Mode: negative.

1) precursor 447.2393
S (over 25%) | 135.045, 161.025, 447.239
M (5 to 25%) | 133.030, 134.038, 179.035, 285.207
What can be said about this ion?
C25H35O7-; most likely C25H36O7 as [M-H]-. No structure assigned. Collision energy 27.5.
Peaks:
- 447.239: precursor
- 285.207: C16H29O4- loss of C9H6O3
- 179.035: C9H7O4-
- 161.025: C9H5O3-
- 135.045: C8H7O2-
- 133.030: C8H5O2-

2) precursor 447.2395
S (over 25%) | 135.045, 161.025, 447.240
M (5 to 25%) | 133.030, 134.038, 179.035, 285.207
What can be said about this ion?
C25H35O7-; most likely C25H36O7 as [M-H]-. No structure assigned. Collision energy 27.5.
Peaks:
- 447.240: precursor
- 285.207: C16H29O4- loss of C9H6O3
- 179.035: C9H7O4-
- 161.025: C9H5O3-
- 135.045: C8H7O2-
- 133.030: C8H5O2-

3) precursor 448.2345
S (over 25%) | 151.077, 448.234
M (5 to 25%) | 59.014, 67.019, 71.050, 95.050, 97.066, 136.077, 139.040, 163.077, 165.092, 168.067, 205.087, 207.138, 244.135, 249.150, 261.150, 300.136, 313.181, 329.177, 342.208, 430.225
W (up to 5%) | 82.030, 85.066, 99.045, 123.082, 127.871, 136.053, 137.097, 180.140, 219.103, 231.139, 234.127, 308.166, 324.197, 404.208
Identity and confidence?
C24H34NO7-; most likely C24H35NO7 as [M-H]-. No structure assigned. Collision energy 27.5.
Peaks:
- 448.234: precursor
- 430.225: C24H32NO6- loss of H2O
- 404.208: C22H30NO6- loss of C2H4O
- 342.208: C21H28NO3- loss of C3H6O4
- 329.177: C20H25O4- loss of C4H9NO3
- 324.197: C21H26NO2- loss of C3H8O5
- 313.181: C20H25O3- loss of C4H9NO4
- 261.150: C16H21O3- loss of C8H13NO4
- 249.150: C15H21O3- loss of C9H13NO4
- 244.135: C15H18NO2-
- 234.127: C14H18O3-•
- 231.139: C15H19O2-
- 219.103: C13H15O3-
- 207.138: C13H19O2-
- 205.087: C12H13O3-
- 180.140: C11H18NO-
- 168.067: C8H10NO3-
- 165.092: C10H13O2-
- 163.077: C10H11O2-
- 151.077: C9H11O2-
- 139.040: C7H7O3-
- 137.097: C9H13O-
- 136.077: C8H10NO-
- 136.053: C8H8O2-•
- 123.082: C8H11O-
- 99.045: C5H7O2-
- 97.066: C6H9O-
- 95.050: C6H7O-
- 85.066: C5H9O-
- 82.030: C4H4NO-
- 71.050: C4H7O-
- 67.019: C4H3O-
- 59.014: C2H3O2-

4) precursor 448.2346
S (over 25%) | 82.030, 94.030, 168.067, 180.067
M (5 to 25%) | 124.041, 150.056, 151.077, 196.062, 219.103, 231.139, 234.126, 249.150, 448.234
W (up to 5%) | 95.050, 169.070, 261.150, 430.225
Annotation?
Best ion formula, uncertain: C24H34NO7-. Collision energy 27.5.
Peaks:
- 448.234: precursor
- 430.225: C24H32NO6- loss of H2O
- 261.150: C16H21O3- loss of C8H13NO4
- 249.150: C15H21O3- loss of C9H13NO4
- 231.139: C15H19O2-
- 219.103: C13H15O3-
- 196.062: C9H10NO4-
- 180.067: C9H10NO3-
- 168.067: C8H10NO3-
- 151.077: C9H11O2-
- 150.056: C8H8NO2-
- 124.041: C6H6NO2-
- 95.050: C6H7O-
- 94.030: C5H4NO-
- 82.030: C4H4NO-

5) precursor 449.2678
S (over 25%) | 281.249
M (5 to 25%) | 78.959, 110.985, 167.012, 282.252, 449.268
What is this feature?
C22H42O7P-; most likely C22H43O7P as [M-H]-. No structure assigned. Class: Glycerophospholipids. Collision energy 27.5.
Chance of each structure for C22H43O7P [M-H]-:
- CCCCCCCCC=CCCCCCCCC(=O)OCC(O)COP(=O)(O)OC (47%)
- CCCCCCCCC=CCCCCCCCC(=O)OC(CO)COP(=O)(O)OC (17%)
- (2-methoxy-3-phosphonooxypropyl) (Z)-octadec-9-enoate, CCCCCCCCC=CCCCCCCCC(=O)OCC(COP(=O)(O)O)OC (4%)
- none of these (32%)
Peaks:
- 449.268: precursor
- 281.249: C18H33O2- loss of C4H9O5P
- 167.012: C4H8O5P-
- 110.985: CH4O4P-
- 78.959: O3P-

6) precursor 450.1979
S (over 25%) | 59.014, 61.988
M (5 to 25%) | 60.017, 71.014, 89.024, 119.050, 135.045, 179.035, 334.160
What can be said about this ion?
Level 4: C19H32NO11-. Collision energy 27.5.
Peaks:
- 179.035: C9H7O4-
- 135.045: C8H7O2-
- 119.050: C8H7O-
- 89.024: C3H5O3-
- 71.014: C3H3O2-
- 59.014: C2H3O2-

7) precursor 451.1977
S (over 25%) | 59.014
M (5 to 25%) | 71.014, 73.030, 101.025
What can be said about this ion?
C23H31O9-; most likely C23H32O9 as [M-H]-. No structure assigned. Collision energy 27.5.
Peaks:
- 101.025: C4H5O3-
- 73.030: C3H5O2-
- 71.014: C3H3O2-
- 59.014: C2H3O2-

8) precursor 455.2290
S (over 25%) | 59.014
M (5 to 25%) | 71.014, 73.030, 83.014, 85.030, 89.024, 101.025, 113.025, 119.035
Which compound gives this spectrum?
Best ion formula, uncertain: C23H35O9-. Collision energy 27.5.
Peaks:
- 119.035: C4H7O4-
- 113.025: C5H5O3-
- 101.025: C4H5O3-
- 89.024: C3H5O3-
- 85.030: C4H5O2-
- 83.014: C4H3O2-
- 73.030: C3H5O2-
- 71.014: C3H3O2-
- 59.014: C2H3O2-

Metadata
Organism listed for the study: Leonurus japonicus
Mass spectrometer: Q Exactive
Data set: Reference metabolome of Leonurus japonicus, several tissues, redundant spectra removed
